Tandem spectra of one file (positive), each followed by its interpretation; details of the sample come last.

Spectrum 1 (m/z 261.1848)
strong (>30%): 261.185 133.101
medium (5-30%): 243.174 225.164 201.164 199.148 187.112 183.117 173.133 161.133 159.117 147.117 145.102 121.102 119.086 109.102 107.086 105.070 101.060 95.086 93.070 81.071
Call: The ion is C17H25O2+. Confidence 1.00. RT = 4.6 min.
Peaks:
  m/z 81.071 C6H9+ loss of C11H16O2
  m/z 93.070 C7H9+ loss of C10H16O2
  m/z 95.086 C7H11+ loss of C10H14O2
  m/z 101.060 C5H9O2+ loss of C12H16
  m/z 105.070 C8H9+ loss of C9H16O2
  m/z 107.086 C8H11+ loss of C9H14O2
  m/z 109.102 C8H13+ loss of C9H12O2
  m/z 119.086 C9H11+ loss of C8H14O2
  m/z 121.102 C9H13+ loss of C8H12O2
  m/z 133.101 C10H13+ loss of C7H12O2
  m/z 145.102 C11H13+ loss of C6H12O2
  m/z 147.117 C11H15+ loss of C6H10O2
  m/z 159.117 C12H15+ loss of C5H10O2
  m/z 161.133 C12H17+ loss of C5H8O2
  m/z 173.133 C13H17+ loss of C4H8O2
  m/z 183.117 C14H15+ loss of C3H10O2
  m/z 187.112 C13H15O+ loss of C4H10O
  m/z 199.148 C15H19+ loss of C2H6O2
  m/z 201.164 C15H21+ loss of C2H4O2
  m/z 225.164 C17H21+ loss of 2 H2O
  m/z 243.174 C17H23O+ loss of H2O
  m/z 261.185 precursor

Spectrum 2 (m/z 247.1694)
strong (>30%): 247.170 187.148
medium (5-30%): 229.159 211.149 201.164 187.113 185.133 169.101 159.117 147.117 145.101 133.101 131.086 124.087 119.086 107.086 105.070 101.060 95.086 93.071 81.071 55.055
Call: The ion is C16H23O2+. May be an in-source fragment. Confidence 1.00. RT = 4.9 min.
Peaks:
  m/z 55.055 C4H7+ loss of C12H16O2
  m/z 81.071 C6H9+ loss of C10H14O2
  m/z 93.071 C7H9+ loss of C9H14O2
  m/z 95.086 C7H11+ loss of C9H12O2
  m/z 101.060 C5H9O2+ loss of C11H14
  m/z 105.070 C8H9+ loss of C8H14O2
  m/z 107.086 C8H11+ loss of C8H12O2
  m/z 119.086 C9H11+ loss of C7H12O2
  m/z 131.086 C10H11+ loss of C6H12O2
  m/z 133.101 C10H13+ loss of C6H10O2
  m/z 145.101 C11H13+ loss of C5H10O2
  m/z 147.117 C11H15+ loss of C5H8O2
  m/z 159.117 C12H15+ loss of C4H8O2
  m/z 169.101 C13H13+ loss of C3H10O2
  m/z 185.133 C14H17+ loss of C2H6O2
  m/z 187.113 C13H15O+ loss of C3H8O
  m/z 187.148 C14H19+ loss of C2H4O2
  m/z 201.164 C15H21+ loss of CH2O2
  m/z 211.149 C16H19+ loss of 2 H2O
  m/z 229.159 C16H21O+ loss of H2O
  m/z 247.170 precursor

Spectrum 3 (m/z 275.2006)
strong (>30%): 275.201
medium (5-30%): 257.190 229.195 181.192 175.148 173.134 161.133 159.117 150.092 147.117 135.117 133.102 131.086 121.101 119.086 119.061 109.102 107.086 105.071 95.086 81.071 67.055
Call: The ion is C18H27O2+. Confidence 1.00. RT = 4.6 min.
Peaks:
  m/z 67.055 C5H7+
  m/z 81.071 C6H9+ loss of C12H18O2
  m/z 95.086 C7H11+ loss of C11H16O2
  m/z 105.071 C8H9+ loss of C10H18O2
  m/z 107.086 C8H11+ loss of C10H16O2
  m/z 109.102 C8H13+ loss of C10H14O2
  m/z 119.086 C9H11+ loss of C9H16O2
  m/z 121.101 C9H13+ loss of C9H14O2
  m/z 131.086 C10H11+ loss of C8H16O2
  m/z 133.102 C10H13+ loss of C8H14O2
  m/z 135.117 C10H15+ loss of C8H12O2
  m/z 147.117 C11H15+ loss of C7H12O2
  m/z 159.117 C12H15+ loss of C6H12O2
  m/z 161.133 C12H17+ loss of C6H10O2
  m/z 175.148 C13H19+ loss of C5H8O2
  m/z 229.195 C17H25+ loss of CH2O2
  m/z 257.190 C18H25O+ loss of H2O
  m/z 275.201 precursor

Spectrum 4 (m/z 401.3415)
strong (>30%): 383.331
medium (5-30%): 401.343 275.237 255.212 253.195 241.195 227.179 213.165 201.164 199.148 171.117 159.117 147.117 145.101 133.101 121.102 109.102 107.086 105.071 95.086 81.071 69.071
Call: The ion is C27H45O2+. Confidence 1.00. RT = 5.0 min.
Peaks:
  m/z 69.071 C5H9+
  m/z 81.071 C6H9+
  m/z 95.086 C7H11+
  m/z 105.071 C8H9+
  m/z 107.086 C8H11+
  m/z 109.102 C8H13+
  m/z 121.102 C9H13+
  m/z 133.101 C10H13+
  m/z 145.101 C11H13+
  m/z 147.117 C11H15+
  m/z 159.117 C12H15+
  m/z 171.117 C13H15+
  m/z 199.148 C15H19+
  m/z 201.164 C15H21+
  m/z 213.165 C16H21+ loss of C11H24O2
  m/z 227.179 C17H23+ loss of C10H22O2
  m/z 241.195 C18H25+ loss of C9H20O2
  m/z 255.212 C19H27+ loss of C8H18O2
  m/z 275.237 C19H31O+ loss of C8H14O
  m/z 383.331 C27H43O+ loss of H2O
  m/z 401.343 precursor

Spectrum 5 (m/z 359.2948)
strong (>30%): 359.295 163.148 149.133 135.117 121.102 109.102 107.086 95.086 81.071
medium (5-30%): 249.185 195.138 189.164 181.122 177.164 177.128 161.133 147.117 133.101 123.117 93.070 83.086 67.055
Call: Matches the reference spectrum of Lithocholic acid. Formula C24H40O3, ion [M+H-H2O]+, structure CC(CCC(=O)O)C1CCC2C3CCC4CC(O)CCC4(C)C3CCC12C. RT = 5.5 min.
Peaks:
  m/z 67.055 C5H7+
  m/z 81.071 C6H9+
  m/z 83.086 C6H11+
  m/z 93.070 C7H9+
  m/z 95.086 C7H11+
  m/z 107.086 C8H11+
  m/z 109.102 C8H13+
  m/z 121.102 C9H13+
  m/z 123.117 C9H15+
  m/z 133.101 C10H13+
  m/z 135.117 C10H15+
  m/z 147.117 C11H15+
  m/z 149.133 C11H17+
  m/z 161.133 C12H17+ loss of C12H22O2
  m/z 163.148 C12H19+ loss of C12H20O2
  m/z 177.128 C12H17O+ loss of C12H22O
  m/z 177.164 C13H21+ loss of C11H18O2
  m/z 181.122 C11H17O2+ loss of C13H22
  m/z 189.164 C14H21+ loss of C10H18O2
  m/z 195.138 C12H19O2+ loss of C12H20
  m/z 249.185 C16H25O2+ loss of C8H14
  m/z 359.295 precursor

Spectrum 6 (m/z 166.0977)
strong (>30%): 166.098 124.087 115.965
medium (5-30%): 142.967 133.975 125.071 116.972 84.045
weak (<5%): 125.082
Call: C8H12N3O+; most likely C8H11N3O as [M+H]+. No structure assigned. Confidence 0.92. RT = 5.1 min.
Peaks:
  m/z 84.045 C4H6NO+ loss of C4H6N2
  m/z 124.087 C6H10N3+ loss of C2H2O
  m/z 125.071 C6H9N2O+ loss of C2H3N
  m/z 166.098 precursor

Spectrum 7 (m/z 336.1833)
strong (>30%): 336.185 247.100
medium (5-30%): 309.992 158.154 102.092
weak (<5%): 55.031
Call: [M+H]+ of C18H26ClN3O: Hydroxychloroquine, CCN(CCO)CCCC(C)Nc1ccnc2cc(Cl)ccc12, or an isomer much like it. Likely class: Quinolines and derivatives. Confidence 1.00. RT = 5.1 min.
Peaks:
  m/z 102.092 C5H12NO+
  m/z 158.154 C9H20NO+ loss of C9H7ClN2
  m/z 247.100 C14H16ClN2+ loss of C4H11NO
  m/z 336.185 precursor
Candidates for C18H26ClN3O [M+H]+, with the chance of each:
  Hydroxychloroquine, CCN(CCO)CCCC(C)Nc1ccnc2cc(Cl)ccc12: 0.45
  other: 0.55

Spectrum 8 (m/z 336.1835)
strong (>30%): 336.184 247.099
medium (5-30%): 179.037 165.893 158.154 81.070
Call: [M+H]+ of C18H26ClN3O: Hydroxychloroquine, CCN(CCO)CCCC(C)Nc1ccnc2cc(Cl)ccc12, or an isomer much like it. Confidence 1.00. RT = 5.4 min.
Peaks:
  m/z 81.070 C6H9+
  m/z 158.154 C9H20NO+ loss of C9H7ClN2
  m/z 179.037 C9H8ClN2+ loss of C9H19NO
  m/z 247.099 C14H16ClN2+ loss of C4H11NO
  m/z 336.184 precursor
Candidates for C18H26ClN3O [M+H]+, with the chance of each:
  Hydroxychloroquine, CCN(CCO)CCCC(C)Nc1ccnc2cc(Cl)ccc12: 0.45
  other: 0.55

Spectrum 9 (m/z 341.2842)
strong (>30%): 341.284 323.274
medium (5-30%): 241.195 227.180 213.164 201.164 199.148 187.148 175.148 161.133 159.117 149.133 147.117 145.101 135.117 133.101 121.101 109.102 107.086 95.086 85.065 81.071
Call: The ion is C24H37O+. Likely class: Steroids and steroid derivatives. Confidence 1.00. RT = 5.5 min.
Peaks:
  m/z 81.071 C6H9+
  m/z 85.065 C5H9O+
  m/z 95.086 C7H11+
  m/z 107.086 C8H11+
  m/z 109.102 C8H13+
  m/z 121.101 C9H13+
  m/z 133.101 C10H13+
  m/z 135.117 C10H15+
  m/z 145.101 C11H13+ loss of C13H24O
  m/z 147.117 C11H15+ loss of C13H22O
  m/z 149.133 C11H17+ loss of C13H20O
  m/z 159.117 C12H15+ loss of C12H22O
  m/z 161.133 C12H17+ loss of C12H20O
  m/z 175.148 C13H19+ loss of C11H18O
  m/z 187.148 C14H19+ loss of C10H18O
  m/z 199.148 C15H19+ loss of C9H18O
  m/z 201.164 C15H21+ loss of C9H16O
  m/z 213.164 C16H21+ loss of C8H16O
  m/z 227.180 C17H23+ loss of C7H14O
  m/z 241.195 C18H25+ loss of C6H12O
  m/z 323.274 C24H35+ loss of H2O
  m/z 341.284 precursor
Candidates, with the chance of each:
  CC(CCC=O)C1CCC2C3CCC4CC(O)CCC4(C)C3=CCC12C as [M+H-H2O]+: 0.04
  CC(=O)CCCC1CCC2C3CC=C4CC(O)CCC4(C)C3CCC12C as [M+H-H2O]+: 0.03
  Lithocholic acid, CC(CCC(=O)O)C1CCC2C3CCC4CC(O)CCC4(C)C3CCC12C as [M+H-2H2O]+: 0.03
  other: 0.90

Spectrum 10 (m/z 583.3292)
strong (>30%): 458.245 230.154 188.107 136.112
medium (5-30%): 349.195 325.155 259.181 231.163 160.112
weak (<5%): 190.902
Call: Unassigned. RT = 5.1 min

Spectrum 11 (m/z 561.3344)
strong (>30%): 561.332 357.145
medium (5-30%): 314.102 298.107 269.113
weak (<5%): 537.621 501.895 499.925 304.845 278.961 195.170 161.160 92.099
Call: No confident match or formula. RT = 5.2 min

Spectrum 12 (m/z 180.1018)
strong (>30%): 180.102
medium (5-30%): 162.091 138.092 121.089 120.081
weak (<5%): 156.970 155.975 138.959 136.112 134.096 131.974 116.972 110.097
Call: The ion is C10H14NO2+. Confidence 0.99. RT = 5.0 min.
Peaks:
  m/z 110.097 C7H12N+ loss of C3H2O2
  m/z 120.081 C8H10N+ loss of C2H4O2
  m/z 121.089 C8H11N+•
  m/z 134.096 C9H12N+ loss of CH2O2
  m/z 136.112 C9H14N+ loss of CO2
  m/z 138.092 C8H12NO+ loss of C2H2O
  m/z 162.091 C10H12NO+ loss of H2O
  m/z 180.102 precursor

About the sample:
Organism: Homo sapiens
MS platform: Q Exactive
Method: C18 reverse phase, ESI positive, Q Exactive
Clinical group: rheumatoid arthritis
Time: visit T1
Material: feces
Treatment: anti-inflammatory diet
Extract: methanol-water (1:1)
Project: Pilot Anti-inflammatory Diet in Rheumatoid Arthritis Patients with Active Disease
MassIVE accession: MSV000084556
